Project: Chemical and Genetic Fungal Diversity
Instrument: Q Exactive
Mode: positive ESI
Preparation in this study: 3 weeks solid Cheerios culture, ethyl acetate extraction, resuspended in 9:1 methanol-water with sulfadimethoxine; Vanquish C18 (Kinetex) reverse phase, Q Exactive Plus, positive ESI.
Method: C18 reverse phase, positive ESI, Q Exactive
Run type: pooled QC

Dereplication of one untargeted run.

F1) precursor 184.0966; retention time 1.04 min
80.0493 29 C5H6N+ loss of C4H8O3
81.0697 4 C6H9+ loss of C3H5NO3
84.9595 4
93.0697 4 C7H9+ loss of C2H5NO3
97.0646 5 C6H9O+ loss of C3H5NO2
121.0646 4 C8H9O+ loss of CH5NO2
122.0598 58 C7H8NO+ loss of C2H6O2
124.0390 13 C6H6NO2+ loss of C3H8O
125.0231 6 C6H5O3+ loss of C3H9N
125.0594 30 C7H9O2+ loss of C2H5NO
128.1067 6 C7H14NO+ loss of C2O2
139.0751 41 C8H11O2+ loss of CH3NO
140.0703 6 C7H10NO2+ loss of C2H4O
142.0859 5 C7H12NO2+ loss of C2H2O
157.0855 5 C8H13O3+ loss of HCN
166.0857 12 C9H12NO2+ loss of H2O
167.0699 24 C9H11O3+ loss of NH3
184.0964 100 C9H14NO3+ (precursor)
Best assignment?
Ion formula C9H14NO3+; adduct and structure open.

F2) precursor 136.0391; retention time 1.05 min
53.0388 8 C4H5+ loss of C3HNO2
79.0541 4
80.0493 15 C5H6N+ loss of C2O2
81.0334 5 C5H5O+ loss of C2HNO
81.0697 3
91.0540 4
94.0285 3 C5H4NO+ loss of C2H2O
95.0364 1
95.0490 2
107.0489 3
108.0442 31 C6H6NO+ loss of CO
109.0282 42 C6H5O2+ loss of HCN
109.0646 3
119.0489 3
123.0312 3
126.0547 4
127.0387 11
136.0391 100 C7H6NO2+ (precursor)
Which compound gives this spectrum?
Ion formula C7H6NO2+; adduct and structure open.

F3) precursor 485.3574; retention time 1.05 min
84.0806 7 C5H10N+
102.0911 100 C5H12NO+
103.0945 2
123.1166 8 C9H15+
128.1066 7 C7H14NO+
162.0755 2
184.1692 40 C11H22NO+
185.1726 3
202.1072 8 C9H16NO4+
302.1953 12 C15H28NO5+ loss of C11H21NO
385.2682 9 C20H37N2O5+ loss of C6H12O
485.3574 67 C26H49N2O6+ (precursor)
Annotation?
Ion C26H49N2O6+, likely [M+H]+ of C26H48N2O6; structure open. Class: Piperidines.
Possible structures for C26H48N2O6 [M+H]+ (probability): CC1(C)CC(OC(=O)CCC(=O)OC2CC(C)(C)N(CCO)C(C)(C)C2)CC(C)(C)N1CCO (0.49); CCON1C(C)(C)CC(OC(=O)CCC(=O)OC2CC(C)(C)N(OCC)C(C)(C)C2)CC1(C)C (0.05); none of these (0.46)

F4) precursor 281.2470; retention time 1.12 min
55.0545 34 C4H7+
57.0701 39 C4H9+
67.0542 26 C5H7+
69.0698 100 C5H9+
81.0698 60 C6H9+
83.0854 84 C6H11+ loss of C12H22O2
95.0853 60 C7H11+ loss of C11H22O2
97.1010 85 C7H13+ loss of C11H20O2
109.1009 45 C8H13+ loss of C10H20O2
111.1166 44 C8H15+ loss of C10H18O2
119.0853 24 C9H11+ loss of C9H22O2
121.1010 26 C9H13+ loss of C9H20O2
133.1008 30 C10H13+ loss of C8H20O2
147.1165 32 C11H15+ loss of C7H18O2
161.1321 26
245.2258 67 C18H29+ loss of 2 H2O
258.0348 43
263.2364 46 C18H31O+ loss of H2O
Best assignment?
Ion formula C18H33O2+; adduct and structure open. Class: Fatty Acyls.

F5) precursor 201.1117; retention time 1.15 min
69.0698 12 C5H9+ loss of C5H8O4
79.0541 59 C6H7+ loss of C4H10O4
81.0697 12 C6H9+ loss of C4H8O4
93.0697 43 C7H9+ loss of C3H8O4
95.0853 14 C7H11+ loss of C3H6O4
109.1010 10 C8H13+ loss of C2H4O4
119.0853 32 C9H11+ loss of CH6O4
121.0646 15 C8H9O+ loss of C2H8O3
121.1009 44 C9H13+ loss of CH4O4
123.0438 15 C7H7O2+ loss of C3H10O2
131.9739 11
137.0958 33 C9H13O+ loss of CH2O2 + H2O
141.0544 8 C7H9O3+ loss of C3H8O
147.0801 24 C10H11O+ loss of 3 H2O
155.0962 8
165.0907 71 C10H13O2+ loss of 2 H2O
183.1018 46 C10H15O3+ loss of H2O
201.1115 100 C10H17O4+ (precursor)
What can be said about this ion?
Ion formula C10H17O4+; adduct and structure open.

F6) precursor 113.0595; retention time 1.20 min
57.0337 3 C3H5O+ loss of C3H4O
57.0701 3 C4H9+ loss of C2O2
67.0542 28 C5H7+ loss of CH2O2
68.0494 12
69.0334 49 C4H5O+ loss of C2H4O
69.0698 5 C5H9+ loss of CO2
70.0286 10
71.0490 34 C4H7O+ loss of C2H2O
72.9370 16
79.0541 4
85.0646 7 C5H9O+ loss of CO
90.9475 10
95.0125 9
95.0489 18 C6H7O+ loss of H2O
96.0078 6
96.0806 6
108.9580 3
113.0594 100 C6H9O2+ (precursor)
What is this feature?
Ion formula C6H9O2+; adduct and structure open.
Possible structures for C6H10O3 [M+H-H2O]+ (probability): (Hydroxyethyl)methacrylate, C=C(C)C(=O)OCCO (0.14); none of these (0.86)

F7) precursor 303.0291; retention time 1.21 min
113.0594 21 C6H9O2+ loss of C6H4Cl2N2O
118.0648 24 C8H8N+ loss of C4H5Cl2NO3
130.0648 19 C9H8N+ loss of C3H5Cl2NO3
143.0727 7
146.0597 25 C9H8NO+ loss of C3H5Cl2NO2
158.0597 28 C10H8NO+ loss of C2H5Cl2NO2
162.0783 13 C9H10N2O+•
163.0862 26 C9H11N2O+ loss of C3H2Cl2O2
173.0706 9 C10H9N2O+ loss of C2H4Cl2O2
175.0862 16 C10H11N2O+ loss of C2H2Cl2O2
176.0702 17 C10H10NO2+ loss of C2H3Cl2NO
185.0706 7 C11H9N2O+ loss of CH4Cl2O2
206.0363 18 C11H9ClNO+ loss of CH4ClNO2
219.0314 23 C11H8ClN2O+ loss of CH5ClO2
255.0081 18 C11H9Cl2N2O+ loss of CH4O2
273.0186 100 C11H11Cl2N2O2+ loss of CH2O
274.0216 7
285.0185 51 C12H11Cl2N2O2+ loss of H2O
What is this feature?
Ion C12H13Cl2N2O3+, likely [M+H]+ of C12H12Cl2N2O3; structure open.

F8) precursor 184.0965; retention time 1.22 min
81.0697 6 C6H9+ loss of C3H5NO3
83.0489 3 C5H7O+ loss of C4H7NO2
84.9595 4
85.0282 3 C4H5O2+ loss of C5H9NO
93.0697 4 C7H9+ loss of C2H5NO3
97.0646 5 C6H9O+ loss of C3H5NO2
113.9634 4
121.0645 5 C8H9O+ loss of CH5NO2
121.1009 3
122.0598 5 C7H8NO+ loss of C2H6O2
123.0801 4 C8H11O+ loss of CH3NO2
125.0594 30 C7H9O2+ loss of C2H5NO
139.0750 41 C8H11O2+ loss of CH3NO
142.0859 5 C7H12NO2+ loss of C2H2O
157.0855 6 C8H13O3+ loss of HCN
166.0856 12 C9H12NO2+ loss of H2O
167.0699 24 C9H11O3+ loss of NH3
184.0963 100 C9H14NO3+ (precursor)
What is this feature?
Ion C9H14NO3+, likely [M+H]+ of C9H13NO3; structure open.
Possible structures for C9H13NO3 [M+H]+ (probability): 3-Aipta, CC(=O)C1=C(O)C(C(C)C)NC1=O (0.10); none of these (0.90)

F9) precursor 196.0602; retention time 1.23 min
81.0697 5
87.0075 4
108.0441 7 C6H6NO+ loss of C3H4O3
109.0645 6 C7H9O+ loss of C2HNO3
110.0598 40
132.0441 5 C8H6NO+ loss of CH2O2 + H2O
136.0390 95 C7H6NO2+ loss of C2H4O2
137.0434 3
137.0594 16 C8H9O2+ loss of CHNO2
150.0910 4
151.0750 4
154.0494 9 C7H8NO3+ loss of C2H2O
160.0389 5
178.0494 100 C9H8NO3+ loss of H2O
178.0847 12
179.0525 4
179.0697 3
196.0600 14 C9H10NO4+ (precursor)
Identity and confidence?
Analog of DIBOA (O=C1C(O)Oc2ccccc2N1O); mass difference +14.0157, +CH2. That gives C9H9NO4 ([M+H]+). The formula is firmer than the structure.

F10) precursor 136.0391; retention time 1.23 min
53.0388 8 C4H5+ loss of C3HNO2
67.0542 2
79.0541 7
80.0493 8 C5H6N+ loss of C2O2
81.0333 6 C5H5O+ loss of C2HNO
81.0697 4
91.0540 9
93.0698 2
95.0489 5
107.0489 5
108.0442 25 C6H6NO+ loss of CO
109.0282 48 C6H5O2+ loss of HCN
109.0645 4
119.0489 18
123.0310 2
126.0547 2
127.0387 15
136.0391 100 C7H6NO2+ (precursor)
What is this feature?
Ion formula C7H6NO2+; adduct and structure open.

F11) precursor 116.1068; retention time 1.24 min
55.0544 2 C4H7+ loss of C2H7NO
56.0497 2 C3H6N+ loss of C3H8O
57.0337 4 C3H5O+ loss of C3H9N
57.0701 30 C4H9+ loss of C2H5NO
60.0445 2 C2H6NO+ loss of C4H8
69.0698 13 C5H9+ loss of CH5NO
70.0651 14 C4H8N+ loss of C2H6O
70.0731 2
71.0491 3 C4H7O+ loss of C2H7N
73.0647 2 C4H9O+ loss of C2H5N
74.0599 1 C3H8NO+ loss of C3H6
87.0678 2
88.0754 2 C4H10NO+ loss of C2H4
97.0647 3
98.0599 2
98.0963 7 C6H12N+ loss of H2O
99.0439 2
116.1068 100 C6H14NO+ (precursor)
Which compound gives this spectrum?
Ion formula C6H14NO+; adduct and structure open.

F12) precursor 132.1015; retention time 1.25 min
55.0180 4
69.0698 11 C5H9+ loss of CH5NO2
71.0491 3
79.0541 4
86.0962 100 C5H12N+ loss of CH2O2
87.0999 3
91.0540 7
99.0030 3
103.0542 3
104.0494 3
105.0697 37
113.0595 3
122.0190 7
132.1019 6 C6H14NO2+ (precursor)
Annotation?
Ion C6H14NO2+, likely [M+H]+ of C6H13NO2; structure open. Class: Carboxylic acids and derivatives.
Possible structures for C6H13NO2 [M+H]+ (probability): Leucine, CC(C)CC(N)C(=O)O (0.15); Isoleucine, CCC(C)C(N)C(=O)O (0.04); Norleucine, CCCCC(N)C(=O)O (0.04); none of these (0.77)

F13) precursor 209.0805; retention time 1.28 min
84.9595 17
113.0595 16 C6H9O2+ loss of C5H4O2
120.0805 21
121.0645 34 C8H9O+ loss of C3H4O3
124.0731 15
148.0390 25
148.0750 17
149.0230 63 C8H5O3+ loss of C3H8O
149.0594 13 C9H9O2+ loss of C2H4O2
151.0386 29 C8H7O3+ loss of C3H6O
163.0748 26 C10H11O2+ loss of CH2O2
167.0695 22 C9H11O3+ loss of C2H2O
168.0645 14
176.0467 18 C10H8O3+•
176.0701 32
182.0809 11
191.0697 100 C11H11O3+ loss of H2O
209.0803 35 C11H13O4+ (precursor)
Which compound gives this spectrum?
Formula only (level 4): ion C11H13O4+; adduct uncertain.

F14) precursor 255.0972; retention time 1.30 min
110.0598 6 C6H8NO+ loss of C5H7NO4
131.0727 37 C9H9N+•
132.0566 7
152.0702 6 C8H10NO2+ loss of C3H5NO3
160.0627 6
165.0655 100 C8H9N2O2+ loss of C3H6O3
166.0689 5
173.0831 17
177.0655 31 C9H9N2O2+ loss of C2H6O3
178.0497 4
194.0804 7 C10H12NO3+ loss of CH3NO2
195.0761 66 C9H11N2O3+ loss of C2H4O2
196.0793 4
202.0732 4
207.0761 14 C10H11N2O3+ loss of CH4O2
219.0766 8 C11H11N2O3+ loss of 2 H2O
237.0866 52 C11H13N2O4+ loss of H2O
238.0876 3
Identity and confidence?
Ion formula C11H15N2O5+; adduct and structure open. Class: Benzene and substituted derivatives.

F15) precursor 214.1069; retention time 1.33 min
57.0700 11 C4H9+ loss of C6H7NO4
70.0650 12 C4H8N+ loss of C6H8O4
85.0646 8 C5H9O+ loss of C5H7NO3
86.0962 9 C5H12N+ loss of C5H4O4
119.0853 6 C9H11+ loss of CH5NO4
151.0725 46
154.0317 11
154.0858 5 C8H12NO2+ loss of C2H4O2
155.0698 7 C8H11O3+ loss of C2H5NO
165.0900 6
169.0969 14
172.0423 19
172.0964 100 C8H14NO3+ loss of C2H2O
173.0999 5
179.0699 5 C10H11O3+ loss of H2O + NH3
196.0964 13 C10H14NO3+ loss of H2O
197.0935 8
214.1069 27 C10H16NO4+ (precursor)
Which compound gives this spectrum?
Ion formula C10H16NO4+; adduct and structure open.

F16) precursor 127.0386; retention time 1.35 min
53.0388 9 C4H5+ loss of C2H2O3
67.0542 5
69.0335 3
71.0490 3
79.0541 5
81.0333 82 C5H5O+ loss of CH2O2
81.0697 37
82.0366 4
82.0650 5
83.0489 3
85.0282 5 C4H5O2+ loss of C2H2O
85.0507 4
85.0646 11
99.0439 4 C5H7O2+ loss of CO
109.0282 71 C6H5O2+ loss of H2O
109.0645 8
110.0313 4
127.0387 100 C6H7O3+ (precursor)
Identity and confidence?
Ion formula C6H7O3+; adduct and structure open.

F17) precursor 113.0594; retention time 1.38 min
57.0336 4 C3H5O+ loss of C3H4O
67.0542 21 C5H7+ loss of CH2O2
68.0495 12
69.0335 57 C4H5O+ loss of C2H4O
69.0699 5 C5H9+ loss of CO2
70.0287 11
71.0491 21 C4H7O+ loss of C2H2O
72.9370 17
79.0541 5
85.0647 5 C5H9O+ loss of CO
90.9475 11
95.0126 8
95.0490 13 C6H7O+ loss of H2O
95.0853 3
96.0078 6
96.0806 8
108.9582 4
113.0595 100 C6H9O2+ (precursor)
What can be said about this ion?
Ion formula C6H9O2+; adduct and structure open. Possibly formed in the source.

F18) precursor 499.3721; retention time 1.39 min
65.9908 3
84.0804 4 C5H10N+
116.1067 90 C6H14NO+
123.1166 4 C9H15+
125.9704 3
184.1693 29 C11H22NO+
191.9117 3
202.1062 3
205.0800 3
236.9556 3
302.1959 6 C15H28NO5+ loss of C12H23NO
399.2831 6 C21H39N2O5+ loss of C6H12O
432.4127 3
475.1720 4
499.3726 100 C27H51N2O6+ (precursor)
Annotation?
Ion C27H51N2O6+, likely [M+H]+ of C27H50N2O6; structure open.

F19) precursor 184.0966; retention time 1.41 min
79.0541 8 C6H7+ loss of C3H7NO3
81.0697 6 C6H9+ loss of C3H5NO3
84.9595 5
93.0697 8 C7H9+ loss of C2H5NO3
97.0646 6 C6H9O+ loss of C3H5NO2
119.0853 5
121.0645 5 C8H9O+ loss of CH5NO2
123.0801 8 C8H11O+ loss of CH3NO2
125.0595 32 C7H9O2+ loss of C2H5NO
137.0958 7
139.0751 41 C8H11O2+ loss of CH3NO
147.0803 4
151.0724 7
157.0856 5 C8H13O3+ loss of HCN
165.0905 11
166.0848 12
167.0699 24 C9H11O3+ loss of NH3
184.0963 100 C9H14NO3+ (precursor)
Identity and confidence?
Ion C9H14NO3+, likely [M+H]+ of C9H13NO3; structure open.
Possible structures for C9H13NO3 [M+H]+ (probability): 3-Aipta, CC(=O)C1=C(O)C(C(C)C)NC1=O (0.20); none of these (0.80)

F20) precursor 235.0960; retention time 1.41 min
85.0646 5 C5H9O+ loss of C8H6O3
110.0598 13
120.0803 5
161.0957 19 C11H13O+ loss of C2H2O3
174.0672 9
175.0749 34 C11H11O2+ loss of C2H4O2
184.0275 6
185.0592 15 C12H9O2+ loss of CH6O2
189.0905 41 C12H13O2+ loss of CH2O2
191.0699 25 C11H11O3+ loss of C2H4O
193.0491 8 C10H9O4+ loss of C3H6
207.0649 15 C11H11O4+ loss of C2H4
211.9406 6
217.0494 8
217.0853 100 C13H13O3+ loss of H2O
218.0880 7
226.0384 12
235.0961 76 C13H15O4+ (precursor)
Annotation?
Ion C13H15O4+, likely [M+H]+ of C13H14O4; structure open.
